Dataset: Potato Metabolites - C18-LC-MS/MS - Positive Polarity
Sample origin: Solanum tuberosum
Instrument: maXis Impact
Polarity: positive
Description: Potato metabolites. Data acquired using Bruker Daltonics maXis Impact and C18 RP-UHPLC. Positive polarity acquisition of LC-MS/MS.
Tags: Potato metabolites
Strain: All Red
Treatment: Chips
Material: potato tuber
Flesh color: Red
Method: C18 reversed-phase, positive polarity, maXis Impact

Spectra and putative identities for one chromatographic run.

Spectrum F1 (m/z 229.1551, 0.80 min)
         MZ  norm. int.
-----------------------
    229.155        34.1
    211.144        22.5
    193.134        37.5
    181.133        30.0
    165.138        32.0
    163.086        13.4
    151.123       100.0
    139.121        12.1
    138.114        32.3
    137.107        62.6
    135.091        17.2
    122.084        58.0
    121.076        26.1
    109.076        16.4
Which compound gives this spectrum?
Ion C11H21N2O3+, likely [M+H]+ of C11H20N2O3; structure open. (p = 0.97).
Peak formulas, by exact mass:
- 229.155 = C11H21N2O3+ precursor
- 211.144 = C11H19N2O2+
- 193.134 = C11H17N2O+
- 181.133 = C10H17N2O+
- 165.138 = C10H17N2+
- 163.086 = C9H11N2O+
- 151.123 = C9H15N2+
- 137.107 = C8H13N2+
- 135.091 = C8H11N2+
- 122.084 = C7H10N2+•
- 121.076 = C7H9N2+
- 109.076 = C6H9N2+

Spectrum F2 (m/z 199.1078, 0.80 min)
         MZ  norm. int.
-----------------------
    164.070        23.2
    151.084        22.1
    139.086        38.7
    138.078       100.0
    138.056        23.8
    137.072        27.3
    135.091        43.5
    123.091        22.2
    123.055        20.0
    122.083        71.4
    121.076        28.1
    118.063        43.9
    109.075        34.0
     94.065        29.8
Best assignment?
Ion C9H15N2O3+, likely [M+H]+ of C9H14N2O3; structure open. (p = 0.95).
Peak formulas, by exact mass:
- 164.070 = C9H10NO2+
- 139.086 = C7H11N2O+
- 138.078 = C7H10N2O+•
- 138.056 = C7H8NO2+
- 137.072 = C7H9N2O+
- 135.091 = C8H11N2+
- 123.091 = C7H11N2+
- 123.055 = C6H7N2O+
- 122.083 = C7H10N2+•
- 121.076 = C7H9N2+
- 109.075 = C6H9N2+
- 94.065 = C6H8N+

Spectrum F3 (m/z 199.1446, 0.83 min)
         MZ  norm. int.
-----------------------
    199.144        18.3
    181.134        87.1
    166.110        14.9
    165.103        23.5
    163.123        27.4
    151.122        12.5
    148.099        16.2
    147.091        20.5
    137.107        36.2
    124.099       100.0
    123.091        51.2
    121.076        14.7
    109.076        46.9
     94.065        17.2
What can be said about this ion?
The ion is C10H19N2O2+. (p = 0.99).
Peak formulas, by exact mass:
- 199.144 = C10H19N2O2+ precursor
- 181.134 = C10H17N2O+
- 166.110 = C9H14N2O+•
- 165.103 = C9H13N2O+
- 163.123 = C10H15N2+
- 151.122 = C9H15N2+
- 148.099 = C9H12N2+•
- 147.091 = C9H11N2+
- 137.107 = C8H13N2+
- 123.091 = C7H11N2+
- 121.076 = C7H9N2+
- 109.076 = C6H9N2+
- 94.065 = C6H8N+

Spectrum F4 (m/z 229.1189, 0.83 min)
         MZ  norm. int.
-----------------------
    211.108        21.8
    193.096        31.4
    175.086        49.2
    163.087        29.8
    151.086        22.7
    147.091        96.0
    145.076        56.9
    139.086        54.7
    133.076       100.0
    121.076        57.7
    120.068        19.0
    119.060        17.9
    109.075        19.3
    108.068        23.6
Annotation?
Ion C10H17N2O4+, likely [M+H]+ of C10H16N2O4; structure open. Class: Diazines. (p = 1.00).
Peak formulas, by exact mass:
- 211.108 = C10H15N2O3+
- 193.096 = C10H13N2O2+
- 175.086 = C10H11N2O+
- 163.087 = C9H11N2O+
- 151.086 = C8H11N2O+
- 147.091 = C9H11N2+
- 145.076 = C9H9N2+
- 139.086 = C7H11N2O+
- 133.076 = C8H9N2+
- 121.076 = C7H9N2+
- 120.068 = C7H8N2+•
- 119.060 = C7H7N2+
- 109.075 = C6H9N2+
- 108.068 = C6H8N2+•

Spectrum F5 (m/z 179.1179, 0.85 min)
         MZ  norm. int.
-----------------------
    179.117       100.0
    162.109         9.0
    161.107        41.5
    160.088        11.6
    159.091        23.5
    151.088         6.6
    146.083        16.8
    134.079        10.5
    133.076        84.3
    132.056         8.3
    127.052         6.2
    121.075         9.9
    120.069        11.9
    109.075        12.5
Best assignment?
The ion is C10H15N2O+. (p = 0.99).
Peak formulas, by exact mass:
- 179.117 = C10H15N2O+ precursor
- 161.107 = C10H13N2+
- 151.088 = C8H11N2O+
- 146.083 = C9H10N2+•
- 133.076 = C8H9N2+
- 121.075 = C7H9N2+
- 120.069 = C7H8N2+•
- 109.075 = C6H9N2+

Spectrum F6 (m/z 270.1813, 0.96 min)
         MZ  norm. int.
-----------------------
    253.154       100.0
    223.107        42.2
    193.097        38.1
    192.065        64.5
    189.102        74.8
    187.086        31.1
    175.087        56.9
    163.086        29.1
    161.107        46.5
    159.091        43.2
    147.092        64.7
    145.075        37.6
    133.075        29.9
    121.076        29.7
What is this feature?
C13H24N3O3+ fits the precursor and fragments; [M+H]+ of C13H23N3O3. Structure not assigned.
Peak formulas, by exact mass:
- 253.154 = C13H21N2O3+
- 193.097 = C10H13N2O2+
- 189.102 = C11H13N2O+
- 175.087 = C10H11N2O+
- 161.107 = C10H13N2+
- 159.091 = C10H11N2+
- 147.092 = C9H11N2+
- 145.075 = C9H9N2+
- 133.075 = C8H9N2+
- 121.076 = C7H9N2+

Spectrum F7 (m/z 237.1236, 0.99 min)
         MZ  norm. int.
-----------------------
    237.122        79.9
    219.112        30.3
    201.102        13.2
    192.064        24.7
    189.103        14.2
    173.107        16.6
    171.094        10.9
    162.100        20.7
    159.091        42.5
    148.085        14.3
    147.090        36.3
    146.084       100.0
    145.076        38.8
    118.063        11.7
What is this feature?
The ion is C12H17N2O3+. (p = 1.00).
Peak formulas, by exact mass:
- 237.122 = C12H17N2O3+ precursor
- 219.112 = C12H15N2O2+
- 201.102 = C12H13N2O+
- 192.064 = C10H10NO3+
- 189.103 = C11H13N2O+
- 173.107 = C11H13N2+
- 159.091 = C10H11N2+
- 146.084 = C9H10N2+•
- 145.076 = C9H9N2+

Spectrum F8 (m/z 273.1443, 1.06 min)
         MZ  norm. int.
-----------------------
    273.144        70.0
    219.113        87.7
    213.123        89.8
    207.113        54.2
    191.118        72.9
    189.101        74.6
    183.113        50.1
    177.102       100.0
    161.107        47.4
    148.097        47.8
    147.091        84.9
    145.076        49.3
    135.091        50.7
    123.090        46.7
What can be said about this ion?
Ion C12H21N2O5+, likely [M+H]+ of C12H20N2O5; structure open. Class: Diazines. (p = 0.95).
Peak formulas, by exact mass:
- 273.144 = C12H21N2O5+ precursor
- 219.113 = C12H15N2O2+
- 213.123 = C10H17N2O3+
- 207.113 = C11H15N2O2+
- 191.118 = C11H15N2O+
- 189.101 = C11H13N2O+
- 183.113 = C9H15N2O2+
- 177.102 = C10H13N2O+
- 161.107 = C10H13N2+
- 148.097 = C6H14NO3+
- 147.091 = C9H11N2+
- 145.076 = C9H9N2+
- 135.091 = C8H11N2+
Candidates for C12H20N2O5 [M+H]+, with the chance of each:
- 4-[5-(3,4-dihydroxybutyl)pyrazin-2-yl]butane-1,2,3-triol, OCC(O)CCc1cnc(CC(O)C(O)CO)cn1: 0.18
- something else: 0.82

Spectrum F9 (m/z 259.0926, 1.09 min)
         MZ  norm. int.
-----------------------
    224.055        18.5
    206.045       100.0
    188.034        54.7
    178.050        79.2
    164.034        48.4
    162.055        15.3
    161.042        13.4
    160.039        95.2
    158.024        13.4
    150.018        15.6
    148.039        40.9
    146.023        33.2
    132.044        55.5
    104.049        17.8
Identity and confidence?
The ion is C10H15N2O6+. (p = 0.99).
Peak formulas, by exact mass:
- 224.055 = C10H10NO5+
- 206.045 = C10H8NO4+
- 188.034 = C10H6NO3+
- 178.050 = C9H8NO3+
- 164.034 = C8H6NO3+
- 162.055 = C9H8NO2+
- 160.039 = C9H6NO2+
- 150.018 = C7H4NO3+
- 148.039 = C8H6NO2+
- 132.044 = C8H6NO+
- 104.049 = C7H6N+

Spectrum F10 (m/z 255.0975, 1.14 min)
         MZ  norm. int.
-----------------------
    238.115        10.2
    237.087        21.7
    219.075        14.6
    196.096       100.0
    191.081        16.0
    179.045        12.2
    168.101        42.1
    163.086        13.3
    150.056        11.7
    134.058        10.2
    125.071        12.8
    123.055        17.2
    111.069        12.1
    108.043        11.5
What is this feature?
The ion is C11H15N2O5+. (p = 0.95).
Peak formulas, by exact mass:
- 237.087 = C11H13N2O4+
- 219.075 = C11H11N2O3+
- 196.096 = C10H14NO3+
- 191.081 = C10H11N2O2+
- 179.045 = C8H7N2O3+
- 168.101 = C9H14NO2+
- 163.086 = C9H11N2O+
- 150.056 = C8H8NO2+
- 125.071 = C6H9N2O+
- 123.055 = C6H7N2O+
- 108.043 = C6H6NO+

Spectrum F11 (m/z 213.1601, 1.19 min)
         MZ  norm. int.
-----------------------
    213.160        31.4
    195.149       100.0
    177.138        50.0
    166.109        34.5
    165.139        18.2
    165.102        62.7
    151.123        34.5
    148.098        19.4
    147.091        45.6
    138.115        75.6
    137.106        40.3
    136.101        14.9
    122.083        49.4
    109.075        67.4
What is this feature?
The ion is C11H21N2O2+. Class: Azoles. (p = 0.99).
Peak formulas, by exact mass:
- 213.160 = C11H21N2O2+ precursor
- 195.149 = C11H19N2O+
- 177.138 = C11H17N2+
- 166.109 = C9H14N2O+•
- 165.139 = C10H17N2+
- 165.102 = C9H13N2O+
- 151.123 = C9H15N2+
- 147.091 = C9H11N2+
- 137.106 = C8H13N2+
- 122.083 = C7H10N2+•
- 109.075 = C6H9N2+

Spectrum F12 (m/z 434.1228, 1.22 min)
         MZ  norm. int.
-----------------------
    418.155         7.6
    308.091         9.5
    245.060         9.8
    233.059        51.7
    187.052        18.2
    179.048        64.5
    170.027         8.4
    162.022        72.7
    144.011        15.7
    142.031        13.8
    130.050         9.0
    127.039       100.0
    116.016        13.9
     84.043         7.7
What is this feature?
Ion C16H24N3O9S+, likely [M+H]+ of C16H23N3O9S; structure open. Class: Carboxylic acids and derivatives. (p = 0.94).
Peak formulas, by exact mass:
- 308.091 = C10H18N3O6S+
- 170.027 = C7H8NO2S+
- 162.022 = C5H8NO3S+
- 144.011 = C5H6NO2S+
- 142.031 = C6H8NOS+
- 130.050 = C5H8NO3+
- 127.039 = C6H7O3+
- 116.016 = C4H6NOS+

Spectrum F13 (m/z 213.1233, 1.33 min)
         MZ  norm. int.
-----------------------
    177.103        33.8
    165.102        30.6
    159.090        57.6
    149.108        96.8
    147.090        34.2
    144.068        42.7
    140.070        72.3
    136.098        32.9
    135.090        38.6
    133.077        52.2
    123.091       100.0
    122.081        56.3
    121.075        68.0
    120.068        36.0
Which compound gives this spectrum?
Ion C10H17N2O3+, likely [M+H]+ of C10H16N2O3; structure open. (p = 0.81).
Peak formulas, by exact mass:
- 177.103 = C10H13N2O+
- 165.102 = C9H13N2O+
- 159.090 = C10H11N2+
- 149.108 = C9H13N2+
- 144.068 = C9H8N2+•
- 140.070 = C7H10NO2+
- 136.098 = C5H14NO3+
- 135.090 = C8H11N2+
- 133.077 = C8H9N2+
- 123.091 = C7H11N2+
- 122.081 = C4H12NO3+
- 121.075 = C7H9N2+
- 120.068 = C7H8N2+•
Candidates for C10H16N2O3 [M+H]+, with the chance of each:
- CCc1nc(C(O)CO)cnc1CCO (in silico): 0.10
- CC(O)c1nc(CCO)cnc1CCO (in silico): 0.05
- something else: 0.85

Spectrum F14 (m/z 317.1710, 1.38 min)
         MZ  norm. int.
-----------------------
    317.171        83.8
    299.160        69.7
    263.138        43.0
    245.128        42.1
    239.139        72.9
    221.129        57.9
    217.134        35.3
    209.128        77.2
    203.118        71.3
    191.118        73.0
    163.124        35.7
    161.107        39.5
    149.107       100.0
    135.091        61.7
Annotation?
Ion C14H25N2O6+, likely [M+H]+ of C14H24N2O6; structure open. Class: Diazines. (p = 0.97).
Peak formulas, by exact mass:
- 317.171 = C14H25N2O6+ precursor
- 299.160 = C14H23N2O5+
- 263.138 = C14H19N2O3+
- 245.128 = C14H17N2O2+
- 239.139 = C12H19N2O3+
- 221.129 = C12H17N2O2+
- 217.134 = C13H17N2O+
- 209.128 = C11H17N2O2+
- 203.118 = C12H15N2O+
- 191.118 = C11H15N2O+
- 163.124 = C10H15N2+
- 161.107 = C10H13N2+
- 149.107 = C9H13N2+
- 135.091 = C8H11N2+
Candidates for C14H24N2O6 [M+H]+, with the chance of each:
- CC(c1cnc(C(C)C(O)C(O)CO)cn1)C(O)C(O)CO: 0.18
- something else: 0.82

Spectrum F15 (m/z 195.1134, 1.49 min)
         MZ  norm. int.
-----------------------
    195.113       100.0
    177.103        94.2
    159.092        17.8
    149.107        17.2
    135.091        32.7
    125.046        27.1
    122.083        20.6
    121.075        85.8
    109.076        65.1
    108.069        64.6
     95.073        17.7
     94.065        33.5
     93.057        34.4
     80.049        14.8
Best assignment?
Ion C10H15N2O2+, likely [M+H]+ of C10H14N2O2; structure open. Class: Carboxylic acids and derivatives. (p = 0.99).
Peak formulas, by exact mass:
- 195.113 = C10H15N2O2+ precursor
- 177.103 = C10H13N2O+
- 159.092 = C10H11N2+
- 149.107 = C9H13N2+
- 135.091 = C8H11N2+
- 125.046 = C6H7NO2+•
- 122.083 = C7H10N2+•
- 121.075 = C7H9N2+
- 109.076 = C6H9N2+
- 108.069 = C6H8N2+•
- 94.065 = C6H8N+
- 93.057 = C6H7N+•
- 80.049 = C5H6N+

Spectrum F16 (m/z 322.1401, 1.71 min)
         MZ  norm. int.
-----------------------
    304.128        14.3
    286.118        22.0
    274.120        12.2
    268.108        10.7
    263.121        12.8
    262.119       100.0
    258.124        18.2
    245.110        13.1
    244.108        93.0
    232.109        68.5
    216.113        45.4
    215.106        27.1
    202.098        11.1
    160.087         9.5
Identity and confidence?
Ion C15H20N3O5+, likely [M+H]+ of C15H19N3O5; structure open. (p = 0.98).
Peak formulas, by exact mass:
- 304.128 = C15H18N3O4+
- 286.118 = C15H16N3O3+
- 274.120 = C14H16N3O3+
- 268.108 = C15H14N3O2+
- 262.119 = C13H16N3O3+
- 258.124 = C14H16N3O2+
- 244.108 = C13H14N3O2+
- 232.109 = C12H14N3O2+
- 216.113 = C12H14N3O+
- 215.106 = C14H15O2+
- 202.098 = C11H12N3O+
- 160.087 = C9H10N3+

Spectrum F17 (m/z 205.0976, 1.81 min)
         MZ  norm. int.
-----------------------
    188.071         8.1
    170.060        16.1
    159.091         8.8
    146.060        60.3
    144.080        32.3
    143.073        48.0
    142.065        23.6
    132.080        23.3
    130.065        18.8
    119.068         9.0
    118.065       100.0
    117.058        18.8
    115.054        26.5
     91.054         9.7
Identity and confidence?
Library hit: Tryptophan; C11H12N2O2; [M+H]+; NC(Cc1c[nH]c2ccccc12)C(=O)O. Compound class: Indoles and derivatives.
Peak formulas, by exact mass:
- 188.071 = C11H10NO2+
- 170.060 = C11H8NO+
- 159.091 = C10H11N2+ tryptophan immonium
- 146.060 = C9H8NO+
- 144.080 = C10H10N+
- 143.073 = C10H9N+•
- 142.065 = C10H8N+
- 132.080 = C9H10N+ from *Cc1c[nH]c2ccccc12
- 130.065 = C9H8N+ indolylmethyl (quinolinium)
- 118.065 = C8H8N+ from *c1c[nH]c2ccccc12
- 117.058 = C8H7N+•
- 115.054 = C9H7+
- 91.054 = C7H7+

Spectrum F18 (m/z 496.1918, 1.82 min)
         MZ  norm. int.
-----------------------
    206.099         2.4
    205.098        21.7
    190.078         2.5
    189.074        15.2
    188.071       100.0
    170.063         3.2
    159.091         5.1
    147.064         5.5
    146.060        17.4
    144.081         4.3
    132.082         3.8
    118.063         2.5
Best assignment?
The ion is C22H30N3O10+. Class: Carboxylic acids and derivatives. (p = 0.91).
Peak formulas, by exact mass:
- 205.098 = C11H13N2O2+
- 188.071 = C11H10NO2+
- 159.091 = C10H11N2+
- 146.060 = C9H8NO+
- 144.081 = C10H10N+

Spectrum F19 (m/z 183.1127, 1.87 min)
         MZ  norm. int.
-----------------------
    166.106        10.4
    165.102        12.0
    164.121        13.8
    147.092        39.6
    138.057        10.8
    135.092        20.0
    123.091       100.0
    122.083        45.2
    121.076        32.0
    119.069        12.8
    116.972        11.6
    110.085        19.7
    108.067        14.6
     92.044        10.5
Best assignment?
Ion C9H15N2O2+, likely [M+H]+ of C9H14N2O2; structure open. (p = 0.91).
Peak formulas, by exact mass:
- 165.102 = C9H13N2O+
- 147.092 = C9H11N2+
- 135.092 = C8H11N2+
- 123.091 = C7H11N2+
- 122.083 = C7H10N2+•
- 121.076 = C7H9N2+
- 108.067 = C6H8N2+•

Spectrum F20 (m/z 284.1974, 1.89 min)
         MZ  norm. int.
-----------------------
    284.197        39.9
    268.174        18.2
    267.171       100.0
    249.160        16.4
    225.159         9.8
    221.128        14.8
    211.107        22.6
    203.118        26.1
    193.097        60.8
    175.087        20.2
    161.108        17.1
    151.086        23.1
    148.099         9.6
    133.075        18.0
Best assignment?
The ion is C14H26N3O3+. (p = 0.93).
Peak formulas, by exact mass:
- 284.197 = C14H26N3O3+ precursor
- 267.171 = C14H23N2O3+
- 249.160 = C14H21N2O2+
- 225.159 = C12H21N2O2+
- 221.128 = C12H17N2O2+
- 211.107 = C10H15N2O3+
- 203.118 = C12H15N2O+
- 151.086 = C8H11N2O+
- 133.075 = C8H9N2+

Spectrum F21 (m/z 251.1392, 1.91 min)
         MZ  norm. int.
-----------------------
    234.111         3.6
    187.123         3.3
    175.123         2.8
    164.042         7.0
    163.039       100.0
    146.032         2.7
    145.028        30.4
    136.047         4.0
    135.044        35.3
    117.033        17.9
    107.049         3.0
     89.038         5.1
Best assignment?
The ion is C13H19N2O3+. Class: Cinnamic acids and derivatives. (p = 1.00).
Peak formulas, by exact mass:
- 163.039 = C9H7O3+
- 135.044 = C8H7O2+
- 117.033 = C8H5O+
- 89.038 = C7H5+

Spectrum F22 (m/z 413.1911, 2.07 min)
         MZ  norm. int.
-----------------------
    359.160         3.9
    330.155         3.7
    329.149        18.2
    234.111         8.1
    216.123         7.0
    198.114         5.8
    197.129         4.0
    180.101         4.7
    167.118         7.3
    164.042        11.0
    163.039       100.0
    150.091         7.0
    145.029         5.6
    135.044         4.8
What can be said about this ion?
Ion C19H29N2O8+, likely [M+H]+ of C19H28N2O8; structure open. Class: Cinnamic acids and derivatives. (p = 0.94).
Peak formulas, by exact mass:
- 329.149 = C18H21N2O4+
- 234.111 = C13H16NO3+
- 216.123 = C10H18NO4+
- 180.101 = C10H14NO2+
- 167.118 = C9H15N2O+
- 163.039 = C9H7O3+
- 150.091 = C9H12NO+
- 145.029 = C9H5O2+
- 135.044 = C8H7O2+
Candidates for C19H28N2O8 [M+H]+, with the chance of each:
- O=C(C=Cc1ccc(O)c(O)c1)NCCCCNCC(=O)C(O)C(O)C(O)CO (in silico): 0.18
- something else: 0.82

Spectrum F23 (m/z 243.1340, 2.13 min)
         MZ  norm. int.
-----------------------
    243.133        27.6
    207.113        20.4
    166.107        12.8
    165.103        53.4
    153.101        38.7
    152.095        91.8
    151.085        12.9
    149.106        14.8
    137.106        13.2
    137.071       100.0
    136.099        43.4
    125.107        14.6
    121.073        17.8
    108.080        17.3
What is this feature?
Ion C11H19N2O4+, likely [M+H]+ of C11H18N2O4; structure open. Class: Diazines. (p = 0.97).
Peak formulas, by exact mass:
- 243.133 = C11H19N2O4+ precursor
- 207.113 = C11H15N2O2+
- 165.103 = C9H13N2O+
- 153.101 = C8H13N2O+
- 152.095 = C8H12N2O+•
- 149.106 = C9H13N2+
- 137.106 = C8H13N2+
- 137.071 = C7H9N2O+
- 136.099 = C8H12N2+•
- 125.107 = C7H13N2+
- 108.080 = C7H10N+

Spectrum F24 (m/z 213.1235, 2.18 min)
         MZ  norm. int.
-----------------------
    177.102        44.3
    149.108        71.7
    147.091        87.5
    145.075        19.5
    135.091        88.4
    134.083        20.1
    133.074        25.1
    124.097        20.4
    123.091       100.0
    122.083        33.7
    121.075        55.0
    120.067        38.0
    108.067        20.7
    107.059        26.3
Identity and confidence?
Ion C10H17N2O3+, likely [M+H]+ of C10H16N2O3; structure open. Class: Diazines. (p = 0.95).
Peak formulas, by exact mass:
- 177.102 = C10H13N2O+
- 149.108 = C9H13N2+
- 147.091 = C9H11N2+
- 145.075 = C9H9N2+
- 135.091 = C8H11N2+
- 134.083 = C8H10N2+•
- 123.091 = C7H11N2+
- 122.083 = C7H10N2+•
- 121.075 = C7H9N2+
- 120.067 = C7H8N2+•
- 108.067 = C6H8N2+•
Candidates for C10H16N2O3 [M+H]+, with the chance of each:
- 4-(5,6-dimethylpyrazin-2-yl)butane-1,2,3-triol, Cc1ncc(CC(O)C(O)CO)nc1C: 0.13
- Cc1cnc(C)c(CC(O)C(O)CO)n1 (in silico): 0.06
- Cc1cnc(CC(O)C(O)CO)c(C)n1 (in silico): 0.03
- something else: 0.78

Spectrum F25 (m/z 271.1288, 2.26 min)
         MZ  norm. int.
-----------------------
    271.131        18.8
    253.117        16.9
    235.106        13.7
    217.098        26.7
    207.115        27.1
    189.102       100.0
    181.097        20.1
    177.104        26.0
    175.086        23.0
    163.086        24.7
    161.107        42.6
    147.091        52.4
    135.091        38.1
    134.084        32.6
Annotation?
Ion C12H19N2O5+, likely [M+H]+ of C12H18N2O5; structure open. (p = 0.97).
Peak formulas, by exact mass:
- 271.131 = C12H19N2O5+ precursor
- 253.117 = C12H17N2O4+
- 235.106 = C12H15N2O3+
- 217.098 = C12H13N2O2+
- 189.102 = C11H13N2O+
- 181.097 = C9H13N2O2+
- 177.104 = C10H13N2O+
- 175.086 = C10H11N2O+
- 163.086 = C9H11N2O+
- 161.107 = C10H13N2+
- 147.091 = C9H11N2+
- 135.091 = C8H11N2+
- 134.084 = C8H10N2+•

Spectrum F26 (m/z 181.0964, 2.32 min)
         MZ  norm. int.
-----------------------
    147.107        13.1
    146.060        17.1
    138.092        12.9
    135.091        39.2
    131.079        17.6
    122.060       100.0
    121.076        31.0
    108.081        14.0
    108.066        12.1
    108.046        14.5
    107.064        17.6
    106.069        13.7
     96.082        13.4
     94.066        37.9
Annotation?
The ion is C9H13N2O2+. (p = 1.00).
Peak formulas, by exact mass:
- 146.060 = C9H8NO+
- 138.092 = C8H12NO+
- 135.091 = C8H11N2+
- 122.060 = C7H8NO+
- 121.076 = C7H9N2+
- 108.081 = C7H10N+
- 96.082 = C6H10N+
- 94.066 = C6H8N+

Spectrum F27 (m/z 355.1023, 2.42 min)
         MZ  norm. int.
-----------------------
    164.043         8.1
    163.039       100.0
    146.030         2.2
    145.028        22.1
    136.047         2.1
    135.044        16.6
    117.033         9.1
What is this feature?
[M+H]+, C16H18O9, O=C(C=Cc1ccc(O)c(O)c1)OC1CC(O)(C(=O)O)CC(O)C1O, Chlorogenic Acid [level 2] Ambiguous: Cryptochlorogenic acid (O=C(C=Cc1ccc(O)c(O)c1)OC1C(O)CC(O)(C(=O)O)CC1O) fits too. Belongs to Organic oxygen compounds / Organooxygen compounds.
Peak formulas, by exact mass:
- 163.039 = C9H7O3+
- 145.028 = C9H5O2+
- 135.044 = C8H7O2+
- 117.033 = C8H5O+

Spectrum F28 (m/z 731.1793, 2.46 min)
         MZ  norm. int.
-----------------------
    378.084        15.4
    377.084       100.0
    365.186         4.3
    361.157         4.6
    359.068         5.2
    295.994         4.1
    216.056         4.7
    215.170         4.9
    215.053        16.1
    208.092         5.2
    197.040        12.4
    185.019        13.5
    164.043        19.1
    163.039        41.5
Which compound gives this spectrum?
The ion is C32H36NaO18+. Class: Organooxygen compounds. (p = 1.00).
Peak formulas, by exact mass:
- 365.186 = C25H26NaO+
- 215.053 = C7H12NaO6+
- 163.039 = C9H7O3+

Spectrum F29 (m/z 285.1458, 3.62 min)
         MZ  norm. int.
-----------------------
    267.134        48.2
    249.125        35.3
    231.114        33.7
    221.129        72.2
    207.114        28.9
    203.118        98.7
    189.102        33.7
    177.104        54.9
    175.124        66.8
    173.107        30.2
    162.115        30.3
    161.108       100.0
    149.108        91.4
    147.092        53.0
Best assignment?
Ion C13H21N2O5+, likely [M+H]+ of C13H20N2O5; structure open. (p = 0.92).
Peak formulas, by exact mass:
- 267.134 = C13H19N2O4+
- 249.125 = C13H17N2O3+
- 231.114 = C13H15N2O2+
- 221.129 = C12H17N2O2+
- 203.118 = C12H15N2O+
- 189.102 = C11H13N2O+
- 175.124 = C11H15N2+
- 173.107 = C11H13N2+
- 162.115 = C10H14N2+•
- 161.108 = C10H13N2+
- 149.108 = C9H13N2+
- 147.092 = C9H11N2+

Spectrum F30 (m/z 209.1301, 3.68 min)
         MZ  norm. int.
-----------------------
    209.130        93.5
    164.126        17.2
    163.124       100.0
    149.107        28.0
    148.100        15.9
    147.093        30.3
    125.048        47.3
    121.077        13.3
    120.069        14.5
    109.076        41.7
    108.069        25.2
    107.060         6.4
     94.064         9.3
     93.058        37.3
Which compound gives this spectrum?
The ion is C11H17N2O2+. Class: Carboxylic acids and derivatives. (p = 0.99).
Peak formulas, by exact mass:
- 209.130 = C11H17N2O2+ precursor
- 163.124 = C10H15N2+
- 149.107 = C9H13N2+
- 148.100 = C9H12N2+•
- 147.093 = C9H11N2+
- 125.048 = C6H7NO2+•
- 121.077 = C7H9N2+
- 120.069 = C7H8N2+•
- 109.076 = C6H9N2+
- 108.069 = C6H8N2+•
- 107.060 = C6H7N2+
- 94.064 = C6H8N+
- 93.058 = C6H7N+•

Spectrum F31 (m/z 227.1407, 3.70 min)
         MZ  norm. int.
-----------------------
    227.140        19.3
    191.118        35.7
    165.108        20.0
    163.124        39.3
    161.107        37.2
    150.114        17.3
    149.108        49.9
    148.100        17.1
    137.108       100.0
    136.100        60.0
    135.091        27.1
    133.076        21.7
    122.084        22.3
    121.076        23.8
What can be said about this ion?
Ion C11H19N2O3+, likely [M+H]+ of C11H18N2O3; structure open. Class: Diazines. (p = 0.95).
Peak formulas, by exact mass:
- 227.140 = C11H19N2O3+ precursor
- 191.118 = C11H15N2O+
- 163.124 = C10H15N2+
- 161.107 = C10H13N2+
- 150.114 = C9H14N2+•
- 149.108 = C9H13N2+
- 148.100 = C9H12N2+•
- 137.108 = C8H13N2+
- 136.100 = C8H12N2+•
- 135.091 = C8H11N2+
- 133.076 = C8H9N2+
- 122.084 = C7H10N2+•
- 121.076 = C7H9N2+

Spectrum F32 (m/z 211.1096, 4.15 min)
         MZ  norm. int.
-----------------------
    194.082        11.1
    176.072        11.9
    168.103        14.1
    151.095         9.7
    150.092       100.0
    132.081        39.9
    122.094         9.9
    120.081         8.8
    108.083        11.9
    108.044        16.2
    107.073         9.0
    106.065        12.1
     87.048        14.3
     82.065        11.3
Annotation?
Ion C10H15N2O3+, likely [M+H]+ of C10H14N2O3; structure open. (p = 0.95).
Peak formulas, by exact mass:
- 194.082 = C10H12NO3+
- 150.092 = C9H12NO+
- 132.081 = C9H10N+
- 120.081 = C8H10N+
- 108.044 = C6H6NO+
- 106.065 = C7H8N+
- 82.065 = C5H8N+

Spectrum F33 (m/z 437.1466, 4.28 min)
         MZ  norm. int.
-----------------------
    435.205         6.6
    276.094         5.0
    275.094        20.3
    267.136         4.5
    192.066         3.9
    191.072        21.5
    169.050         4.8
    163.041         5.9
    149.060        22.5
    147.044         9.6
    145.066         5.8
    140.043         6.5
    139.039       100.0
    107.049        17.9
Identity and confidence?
C21H24O10, [M+H]+: OCC1OC(Oc2cc(O)c3c(c2)OC(c2ccc(O)cc2)C(O)C3)C(O)C(O)C1O or an isomer (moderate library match). (Phenylpropanoids and polyketides / Flavonoids).
Peak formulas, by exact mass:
- 169.050 = C8H9O4+
- 149.060 = C9H9O2+
- 147.044 = C9H7O2+
- 145.066 = C10H9O+
- 139.039 = C7H7O3+
- 107.049 = C7H7O+
